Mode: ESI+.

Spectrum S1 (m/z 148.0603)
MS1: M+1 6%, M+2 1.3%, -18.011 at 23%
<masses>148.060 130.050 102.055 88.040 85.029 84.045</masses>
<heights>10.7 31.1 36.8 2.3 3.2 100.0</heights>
<label>"precursor" "C5H8NO3+ (H2O lost)" "C4H8NO2+ (CH2O2 lost)" "" "C4H5O2+ (CH5NO2 lost)" "C4H6NO+ (CH2O2 + H2O lost)"</label>
ID: Putatively glutamic acid (C5H9NO4, [M+H]+): NC(CCC(=O)O)C(=O)O No standard was run, so an isomer is possible. Eluted at 12.4 min. Energy setting: 35.

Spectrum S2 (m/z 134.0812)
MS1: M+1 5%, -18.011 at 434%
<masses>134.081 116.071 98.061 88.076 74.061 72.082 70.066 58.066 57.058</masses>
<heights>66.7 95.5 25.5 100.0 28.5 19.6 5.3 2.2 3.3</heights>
<label>"precursor" "C5H10NO2+ (H2O lost)" "C5H8NO+ (2 H2O lost)" "C4H10NO+ (CH2O2 lost)" "C3H8NO+ (C2H4O2 lost)" "C4H10N+ (CH2O3 lost)" "C4H8N+ (CH2O2 + H2O lost)" "" ""</label>
ID: Likely formula C5H11NO3 ([M+H]+, ion C5H12NO3+). Confidence 0.98. Eluted at 9.4 min. Energy setting: 35.
Chance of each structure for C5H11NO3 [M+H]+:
2-Amino-4-hydroxy-3-methylbutanoic acid, CC(CO)C(N)C(=O)O (6%)
CC(C)(O)C(N)C(=O)O (6%)
CCC(O)C(N)C(=O)O (4%)
not listed (84%)

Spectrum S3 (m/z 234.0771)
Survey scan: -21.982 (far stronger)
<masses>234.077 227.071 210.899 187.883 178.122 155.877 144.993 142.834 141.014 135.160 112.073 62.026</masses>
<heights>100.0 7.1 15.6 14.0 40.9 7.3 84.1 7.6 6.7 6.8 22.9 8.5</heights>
<label>"precursor" "" "" "" "" "" "C3H6NaO3S+ (C4H11NO lost)" "" "" "" "C4H11NNaO+" ""</label>
ID: Ion formula C7H17NNaO4S+; adduct and structure open. This ion alone may not settle the call. Confidence 0.98. Eluted at 9.5 min. Energy setting: 35.

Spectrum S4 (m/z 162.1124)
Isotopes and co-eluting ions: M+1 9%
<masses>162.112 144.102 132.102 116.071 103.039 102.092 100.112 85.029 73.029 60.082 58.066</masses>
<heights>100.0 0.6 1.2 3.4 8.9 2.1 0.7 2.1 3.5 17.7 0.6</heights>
<label>"precursor" "" "C6H14NO2+ (CH2O lost)" "C5H10NO2+ (C2H6O lost)" "C4H7O3+ (C3H9N lost)" "C5H12NO+ (C2H4O2 lost)" "C6H14N+ (CH2O3 lost)" "C4H5O2+ (C3H11NO lost)" "C3H5O2+ (C4H11NO lost)" "C3H10N+" ""</label>
ID: Ion formula C7H16NO3+; adduct and structure open. Confidence 1.00. Eluted at 10.3 min. Energy setting: 35.

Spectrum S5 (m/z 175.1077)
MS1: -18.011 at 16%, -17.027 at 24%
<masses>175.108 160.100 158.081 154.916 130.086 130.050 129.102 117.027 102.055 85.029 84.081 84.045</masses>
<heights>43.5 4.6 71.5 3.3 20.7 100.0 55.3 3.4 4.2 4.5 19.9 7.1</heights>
<label>"precursor" "" "C7H12NO3+ (NH3 lost)" "" "C6H12NO2+ (CH3NO lost)" "C5H8NO3+ (C2H7N lost)" "C6H13N2O+ (CH2O2 lost)" "" "C4H8NO2+ (C3H7NO lost)" "C4H5O2+ (C3H10N2O lost)" "C5H10N+ (C2H5NO3 lost)" "C4H6NO+ (C3H9NO2 lost)"</label>
ID: Likely formula C7H14N2O3 ([M+H]+, ion C7H15N2O3+). Confidence 0.94. Eluted at 9.2 min. Energy setting: 35.
Chance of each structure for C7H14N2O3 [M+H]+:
5-amino-2-(dimethylamino)-5-oxopentanoic acid, CN(C)C(CCC(N)=O)C(=O)O (7%)
Glutamine, N-ethyl-, CCNC(CCC(N)=O)C(=O)O (4%)
Theanine, CCNC(=O)CCC(N)C(=O)O (3%)
not listed (86%)

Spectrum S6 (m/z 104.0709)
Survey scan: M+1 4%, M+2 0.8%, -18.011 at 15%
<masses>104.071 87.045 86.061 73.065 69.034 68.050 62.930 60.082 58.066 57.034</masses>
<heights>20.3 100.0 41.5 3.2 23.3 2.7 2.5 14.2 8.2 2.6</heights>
<label>"precursor" "C4H7O2+ (NH3 lost)" "C4H8NO+ (H2O lost)" "" "C4H5O+ (H2O + NH3 lost)" "C4H6N+ (2 H2O lost)" "" "C3H10N+ (CO2 lost)" "" ""</label>
ID: gamma-Aminobutyric acid, C4H9NO2, [M+H]+, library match (level 2). SMILES NCCCC(=O)O Could also be 3-aminoisobutanoic acid (CC(CN)C(=O)O). Eluted at 12.2 min. Energy setting: 35.

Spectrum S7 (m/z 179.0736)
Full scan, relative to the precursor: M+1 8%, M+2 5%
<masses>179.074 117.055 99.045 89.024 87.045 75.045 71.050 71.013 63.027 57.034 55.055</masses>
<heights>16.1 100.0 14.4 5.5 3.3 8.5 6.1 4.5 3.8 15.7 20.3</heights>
<label>"precursor" "C5H9O3+ (C2H6S lost)" "C5H7O2+ (C2H8OS lost)" "C3H5O3+ (C4H10S lost)" "C4H7O2+ (C3H8OS lost)" "C3H7O2+" "C4H7O+" "C3H3O2+" "C2H7S+" "C3H5O+" "C4H7+"</label>
ID: Level 2: C7H14O3S | [M+H]+ | C[S+](C)CCC(O)CC(=O)[O-]. Eluted at 11.3 min. Energy setting: 35.

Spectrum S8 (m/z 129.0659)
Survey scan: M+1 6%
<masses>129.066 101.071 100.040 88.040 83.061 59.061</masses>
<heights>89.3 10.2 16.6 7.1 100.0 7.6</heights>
<label>"precursor" "C4H9N2O+ (CO lost)" "C4H6NO2+ (CH3N lost)" "C3H6NO2+ (C2H3N lost)" "C4H7N2+ (CH2O2 lost)" "C2H7N2+ (C3H2O2 lost)"</label>
ID: Likely formula C5H8N2O2 ([M+H]+, ion C5H9N2O2+). Class: Carboxylic acids and derivatives. Confidence 0.85. Eluted at 10.4 min. Energy setting: 35.
Chance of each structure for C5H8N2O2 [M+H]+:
1,2,5,6-tetrahydropyrimidine-6-carboxylic acid, O=C(O)C1CC=NCN1 (10%)
1,2,3,6-tetrahydropyrazine-2-carboxylic acid, O=C(O)C1CN=CCN1 (8%)
not listed (82%)

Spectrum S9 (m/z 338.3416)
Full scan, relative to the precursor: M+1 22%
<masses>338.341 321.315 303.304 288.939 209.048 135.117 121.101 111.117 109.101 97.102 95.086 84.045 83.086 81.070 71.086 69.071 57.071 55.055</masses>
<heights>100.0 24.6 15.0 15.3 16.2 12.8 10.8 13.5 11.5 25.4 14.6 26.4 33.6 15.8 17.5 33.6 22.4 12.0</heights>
<label>"precursor" "" "" "" "" "C10H15+" "C9H13+" "C8H15+" "C8H13+" "C7H13+" "C7H11+" "C4H6NO+" "C6H11+" "C6H9+" "C5H11+" "C5H9+" "C4H9+" "C4H7+"</label>
ID: Ion formula C22H44NO+; adduct and structure open. Confidence 1.00. Eluted at 13.3 min. Energy setting: 35.

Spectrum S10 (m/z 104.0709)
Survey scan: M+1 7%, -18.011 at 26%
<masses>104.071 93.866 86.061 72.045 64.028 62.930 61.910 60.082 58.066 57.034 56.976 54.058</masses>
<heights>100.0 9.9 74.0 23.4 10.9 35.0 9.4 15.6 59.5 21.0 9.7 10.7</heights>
<label>"precursor" "" "C4H8NO+ (H2O lost)" "C3H6NO+ (CH4O lost)" "" "" "" "C3H10N+ (CO2 lost)" "C3H8N+ (CH2O2 lost)" "C3H5O+ (CH5NO lost)" "" ""</label>
ID: Likely formula C4H9NO2 ([M+H]+, ion C4H10NO2+). Class: Carboxylic acids and derivatives. Confidence 0.97. Eluted at 14.1 min. Energy setting: 35.
Chance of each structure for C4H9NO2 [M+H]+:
3-aminoisobutanoic acid, CC(CN)C(=O)O (46%)
not listed (54%)

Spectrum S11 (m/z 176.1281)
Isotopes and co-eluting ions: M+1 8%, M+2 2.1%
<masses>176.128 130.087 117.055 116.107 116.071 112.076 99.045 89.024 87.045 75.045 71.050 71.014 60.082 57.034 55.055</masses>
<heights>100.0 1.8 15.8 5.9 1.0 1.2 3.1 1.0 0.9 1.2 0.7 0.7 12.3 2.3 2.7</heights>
<label>"precursor" "C6H12NO2+ (C2H6O lost)" "C5H9O3+ (C3H9N lost)" "C6H14NO+ (C2H4O2 lost)" "C5H10NO2+ (C3H8O lost)" "C6H10NO+ (C2H8O2 lost)" "C5H7O2+ (C3H11NO lost)" "C3H5O3+ (C5H13N lost)" "C4H7O2+ (C4H11NO lost)" "C3H7O2+" "C4H7O+" "C3H3O2+" "C3H10N+" "C3H5O+" "C4H7+"</label>
ID: Ion formula C8H18NO3+; adduct and structure open. Confidence 1.00. Eluted at 10.8 min. Energy setting: 35.
Chance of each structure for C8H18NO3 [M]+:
(4-carboxy-3-hydroxybutyl)-trimethylazanium, C[N+](C)(C)CCC(O)CC(=O)O (30%)
not listed (70%)

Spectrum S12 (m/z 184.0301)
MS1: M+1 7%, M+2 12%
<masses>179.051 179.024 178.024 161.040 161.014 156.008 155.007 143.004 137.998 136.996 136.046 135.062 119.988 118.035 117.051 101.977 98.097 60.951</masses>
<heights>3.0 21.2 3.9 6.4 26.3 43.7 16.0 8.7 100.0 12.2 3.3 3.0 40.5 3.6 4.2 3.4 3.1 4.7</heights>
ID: Not annotated. Eluted at 12.0 min. Energy setting: 35.

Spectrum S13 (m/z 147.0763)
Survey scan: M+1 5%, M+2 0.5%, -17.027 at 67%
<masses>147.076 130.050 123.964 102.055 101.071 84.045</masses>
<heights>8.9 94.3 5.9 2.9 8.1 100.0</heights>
<label>"precursor" "C5H8NO3+ (NH3 lost)" "" "C4H8NO2+ (CH3NO lost)" "C4H9N2O+ (CH2O2 lost)" "C4H6NO+ (CH5NO2 lost)"</label>
ID: Level 2: Glutamine | C5H10N2O3 | [M+H]+ | C(=O)(O)C(N)CCC(N)=O. Eluted at 11.8 min. Energy setting: 35.

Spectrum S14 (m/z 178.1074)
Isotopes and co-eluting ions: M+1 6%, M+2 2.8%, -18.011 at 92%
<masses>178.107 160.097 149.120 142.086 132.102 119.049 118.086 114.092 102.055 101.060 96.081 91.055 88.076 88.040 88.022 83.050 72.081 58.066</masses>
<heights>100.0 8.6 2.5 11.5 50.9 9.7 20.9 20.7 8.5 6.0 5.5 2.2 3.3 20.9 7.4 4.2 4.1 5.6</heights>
<label>"precursor" "C7H14NO3+ (H2O lost)" "" "C7H12NO2+ (2 H2O lost)" "C6H14NO2+ (CH2O2 lost)" "" "C5H12NO2+ (C2H4O2 lost)" "C6H12NO+ (CH2O2 + H2O lost)" "C4H8NO2+ (C3H8O2 lost)" "C5H9O2+ (C2H7NO2 lost)" "C6H10N+ (CH6O4 lost)" "" "C4H10NO+ (C3H6O3 lost)" "C3H6NO2+ (C4H10O2 lost)" "" "C5H7O+ (C2H9NO3 lost)" "C4H10N+" "C3H8N+"</label>
ID: Likely formula C7H15NO4 ([M+H]+, ion C7H16NO4+). Confidence 0.98. Eluted at 9.9 min. Energy setting: 35.
Chance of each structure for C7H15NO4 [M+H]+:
CC(CO)NC(C(=O)O)C(C)O (8%)
CC(NC(C)(C)C(=O)O)C(O)O (7%)
2-[[(2S)-1,1-dihydroxypropan-2-yl]amino]butanoic acid, CCC(NC(C)C(O)O)C(=O)O (4%)
not listed (81%)

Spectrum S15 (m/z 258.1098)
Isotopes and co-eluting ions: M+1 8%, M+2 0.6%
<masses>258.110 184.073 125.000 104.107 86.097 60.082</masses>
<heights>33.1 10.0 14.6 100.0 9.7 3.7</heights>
<label>"precursor" "C5H15NO4P+ (C3H6O2 lost)" "C2H6O4P+" "C5H14NO+" "C5H12N+" "C3H10N+"</label>
ID: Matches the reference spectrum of Glycero-3-phosphocholine. Formula C8H21NO6P, ion [M]+, structure P(=O)(O)(OCC[N+](C)(C)C)OCC(O)CO. Eluted at 11.4 min. Energy setting: 35.

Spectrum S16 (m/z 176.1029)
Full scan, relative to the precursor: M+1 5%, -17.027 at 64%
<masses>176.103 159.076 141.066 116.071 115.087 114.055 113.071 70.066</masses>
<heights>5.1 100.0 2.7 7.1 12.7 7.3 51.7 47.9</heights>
<label>"precursor" "C6H11N2O3+ (NH3 lost)" "C6H9N2O2+ (H2O + NH3 lost)" "C5H10NO2+ (CH4N2O lost)" "C5H11N2O+ (CH3NO2 lost)" "C5H8NO2+ (CH6N2O lost)" "C5H9N2O+ (CH5NO2 lost)" "C4H8N+"</label>
ID: Level 2: Citrulline | C6H13N3O3 | [M+H]+ | NC(=O)NCCCC(N)C(=O)O. Eluted at 12.6 min. Energy setting: 35.

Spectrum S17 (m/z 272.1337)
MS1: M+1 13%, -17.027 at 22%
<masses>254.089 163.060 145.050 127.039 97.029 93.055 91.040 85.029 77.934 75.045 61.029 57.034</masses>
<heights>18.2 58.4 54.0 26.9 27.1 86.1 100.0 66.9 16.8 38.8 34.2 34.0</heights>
<label>"" "C6H11O5+" "C6H9O4+" "C6H7O3+" "C5H5O2+" "C3H9O3+" "C3H7O3+" "C4H5O2+" "" "C3H7O2+" "C2H5O2+" "C3H5O+"</label>
ID: Ion formula C9H22NO8+; adduct and structure open. Class: Glycerolipids. Confidence 1.00. Eluted at 10.6 min. Energy setting: 35.

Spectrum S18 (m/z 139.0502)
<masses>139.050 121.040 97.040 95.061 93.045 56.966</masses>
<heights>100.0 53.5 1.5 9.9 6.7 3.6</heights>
<label>"precursor" "C6H5N2O+ (H2O lost)" "C4H5N2O+ (C2H2O lost)" "C5H7N2+ (CO2 lost)" "C5H5N2+ (CH2O2 lost)" ""</label>
ID: C6H6N2O2, seen as [M+H]+. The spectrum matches Urocanic acid, O=C(O)C=Cc1c[nH]cn1 (MSI level 2). Eluted at 9.4 min. Energy setting: 35.

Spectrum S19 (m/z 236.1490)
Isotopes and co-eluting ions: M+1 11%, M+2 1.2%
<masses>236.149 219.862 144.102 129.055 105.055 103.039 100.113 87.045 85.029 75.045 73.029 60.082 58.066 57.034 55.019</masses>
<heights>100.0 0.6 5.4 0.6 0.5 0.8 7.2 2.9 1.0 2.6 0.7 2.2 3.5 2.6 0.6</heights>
<label>"precursor" "" "C7H14NO2+ (C3H8O3 lost)" "C6H9O3+" "C4H9O3+" "C4H7O3+" "C6H14N+" "C4H7O2+" "C4H5O2+" "C3H7O2+" "C3H5O2+" "C3H10N+" "C3H8N+" "C3H5O+" "C3H3O+"</label>
ID: Ion formula C10H22NO5+; adduct and structure open. Confidence 0.96. Eluted at 10.4 min. Energy setting: 35.
Chance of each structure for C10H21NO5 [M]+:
C[N+](C)(C)C(CCOCC(O)CO)C(=O)[O-] (30%)
not listed (70%)

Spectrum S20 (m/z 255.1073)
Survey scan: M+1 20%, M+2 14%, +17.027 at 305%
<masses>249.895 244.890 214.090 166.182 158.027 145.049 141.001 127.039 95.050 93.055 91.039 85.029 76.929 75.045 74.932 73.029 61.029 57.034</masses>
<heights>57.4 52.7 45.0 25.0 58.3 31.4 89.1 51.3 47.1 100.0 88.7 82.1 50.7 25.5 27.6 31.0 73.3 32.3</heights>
<label>"" "" "" "" "" "C6H9O4+" "" "C6H7O3+" "C6H7O+" "C3H9O3+" "C3H7O3+" "C4H5O2+" "" "C3H7O2+" "" "C3H5O2+" "C2H5O2+" "C3H5O+"</label>
ID: Likely formula C9H18O8 ([M+H]+, ion C9H19O8+). Confidence 0.97. Eluted at 10.7 min. Energy setting: 35.
Chance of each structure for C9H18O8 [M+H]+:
OCC(O)COC1OC(CO)C(O)C(O)C1O (45%)
2-(alpha-galactosyl)glycerol, OCC(CO)OC1OC(CO)C(O)C(O)C1O (29%)
OCC(CO)OC1(O)COC(CO)C(O)C1O (5%)
not listed (21%)

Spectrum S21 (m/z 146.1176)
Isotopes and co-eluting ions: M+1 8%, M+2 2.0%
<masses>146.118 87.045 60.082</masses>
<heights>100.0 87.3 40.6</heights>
<label>"precursor" "C4H7O2+ (C3H9N lost)" "C3H10N+ (C4H6O2 lost)"</label>
ID: Ion formula C7H16NO2+; adduct and structure open. Confidence 1.00. Eluted at 10.4 min. Energy setting: 35.
Chance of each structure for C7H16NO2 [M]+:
Deoxycarnitine, C[N+](C)(C)CCCC(=O)O (41%)
Acetylcholine, CC(=O)OCC[N+](C)(C)C (32%)
not listed (27%)

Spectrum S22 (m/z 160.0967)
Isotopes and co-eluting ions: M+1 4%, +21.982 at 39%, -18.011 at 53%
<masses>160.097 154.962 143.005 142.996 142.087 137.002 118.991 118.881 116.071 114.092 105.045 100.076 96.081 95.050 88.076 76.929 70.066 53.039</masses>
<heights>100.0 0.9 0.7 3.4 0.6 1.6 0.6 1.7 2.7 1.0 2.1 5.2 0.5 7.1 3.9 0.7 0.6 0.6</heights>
<label>"precursor" "" "" "" "C7H12NO2+ (H2O lost)" "" "" "" "C5H10NO2+ (C2H4O lost)" "C6H12NO+ (CH2O2 lost)" "" "C5H10NO+ (C2H4O2 lost)" "C6H10N+ (CH2O2 + H2O lost)" "C6H7O+ (CH7NO2 lost)" "C4H10NO+ (C3H4O2 lost)" "" "C4H8N+ (C3H6O3 lost)" "C4H5+"</label>
ID: Ion formula C7H14NO3+; adduct and structure open. Confidence 0.99. Eluted at 9.9 min. Energy setting: 35.

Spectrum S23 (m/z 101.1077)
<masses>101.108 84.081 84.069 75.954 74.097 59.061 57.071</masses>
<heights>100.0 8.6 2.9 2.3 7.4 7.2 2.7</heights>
<label>"precursor" "C5H10N+ (NH3 lost)" "" "" "C4H12N+ (HCN lost)" "C2H7N2+ (C3H6 lost)" "C4H9+ (CH4N2 lost)"</label>
ID: Likely formula C5H12N2 ([M+H]+, ion C5H13N2+). Confidence 0.95. Eluted at 9.3 min. Energy setting: 35.

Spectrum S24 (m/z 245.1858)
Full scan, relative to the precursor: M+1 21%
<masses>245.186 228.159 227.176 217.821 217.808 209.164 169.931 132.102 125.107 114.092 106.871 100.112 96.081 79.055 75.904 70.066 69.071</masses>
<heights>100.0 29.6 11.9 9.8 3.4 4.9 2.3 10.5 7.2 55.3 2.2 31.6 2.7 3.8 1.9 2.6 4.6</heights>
<label>"precursor" "C12H22NO3+ (NH3 lost)" "C12H23N2O2+ (H2O lost)" "" "" "" "" "C6H14NO2+" "C7H13N2+" "C6H12NO+" "" "C6H14N+" "C6H10N+" "C6H7+" "" "C4H8N+" "C5H9+"</label>
ID: Likely formula C12H24N2O3 ([M+H]+, ion C12H25N2O3+). Confidence 0.96. Eluted at 10.0 min. Energy setting: 35.
Chance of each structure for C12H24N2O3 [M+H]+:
N-(6-aminohexanoyl)-6-aminohexanoic acid, NCCCCCC(=O)NCCCCCC(=O)O (48%)
2-(6-aminohexanoylamino)-4-methylpentanoic acid, CC(C)CC(NC(=O)CCCCCN)C(=O)O (9%)
not listed (43%)

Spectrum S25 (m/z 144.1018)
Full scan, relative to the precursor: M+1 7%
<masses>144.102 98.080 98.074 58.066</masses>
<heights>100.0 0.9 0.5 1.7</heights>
<label>"precursor" "" "" "C3H8N+ (C4H6O2 lost)"</label>
ID: Ion formula C7H14NO2+; adduct and structure open. Confidence 0.98. Eluted at 9.8 min. Energy setting: 35.

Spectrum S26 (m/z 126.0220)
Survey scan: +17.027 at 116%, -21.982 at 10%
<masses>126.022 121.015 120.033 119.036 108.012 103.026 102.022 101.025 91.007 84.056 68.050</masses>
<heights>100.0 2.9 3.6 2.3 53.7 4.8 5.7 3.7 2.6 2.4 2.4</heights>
<label>"precursor" "" "" "" "C2H6NO2S+ (H2O lost)" "" "" "" "" "" ""</label>
ID: C2H7NO3S, seen as [M+H]+; assigned to Taurine, NCCS(=O)(=O)O. Class: Organic sulfonic acids and derivatives. Confidence 0.97. Eluted at 11.2 min. Energy setting: 35.
Chance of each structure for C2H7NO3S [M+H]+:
Taurine, NCCS(=O)(=O)O (97%)
not listed (3%)

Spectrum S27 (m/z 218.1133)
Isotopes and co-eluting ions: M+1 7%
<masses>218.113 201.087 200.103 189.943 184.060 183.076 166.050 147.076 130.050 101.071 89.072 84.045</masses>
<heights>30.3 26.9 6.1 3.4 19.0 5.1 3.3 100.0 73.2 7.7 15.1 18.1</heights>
<label>"precursor" "C8H13N2O4+ (NH3 lost)" "" "" "" "C8H11N2O3+ (H2O + NH3 lost)" "" "C5H11N2O3+ (C3H5NO lost)" "C5H8NO3+ (C3H8N2O lost)" "C4H9N2O+" "C3H9N2O+" "C4H6NO+"</label>
ID: C8H15N3O4, seen as [M+H]+. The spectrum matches Alanyl-l-glutamine, CC(N)C(=O)NC(CCC(N)=O)C(=O)O (MSI level 2). No standard was run, so an isomer is possible. Eluted at 10.5 min. Energy setting: 35.

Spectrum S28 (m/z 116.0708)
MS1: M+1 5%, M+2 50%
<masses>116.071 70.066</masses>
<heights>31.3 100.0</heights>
<label>"precursor" "C4H8N+ (CH2O2 lost)"</label>
ID: Ion formula C5H10NO2+; adduct and structure open. Confidence 0.97. Eluted at 9.9 min. Energy setting: 35.
Chance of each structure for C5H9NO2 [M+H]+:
Proline, O=C(O)C1CCCN1 (36%)
not listed (64%)

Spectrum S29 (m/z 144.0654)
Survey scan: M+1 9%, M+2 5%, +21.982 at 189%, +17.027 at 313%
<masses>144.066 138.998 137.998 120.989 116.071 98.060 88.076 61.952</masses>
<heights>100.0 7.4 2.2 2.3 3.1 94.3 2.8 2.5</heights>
<label>"precursor" "" "" "" "" "C5H8NO+ (CH2O2 lost)" "" ""</label>
ID: Ion formula C6H10NO3+; adduct and structure open. Confidence 1.00. Eluted at 10.6 min. Energy setting: 35.
Chance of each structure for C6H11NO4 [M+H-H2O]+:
Aminoadipate, NC(CCCC(=O)O)C(=O)O (30%)
not listed (70%)

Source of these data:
Instrument: Q Exactive
Sample: latitude and longitude as deposited: 48.15 N, 123.01 W; time: 6 hours; material: marine particulate matter on filter; method: HILIC positive mode DDA; dose: 90 nM; treatment: 13C7,15N-labelled homarine; setting: Puget Sound seawater, 8 m depth, summer
Title: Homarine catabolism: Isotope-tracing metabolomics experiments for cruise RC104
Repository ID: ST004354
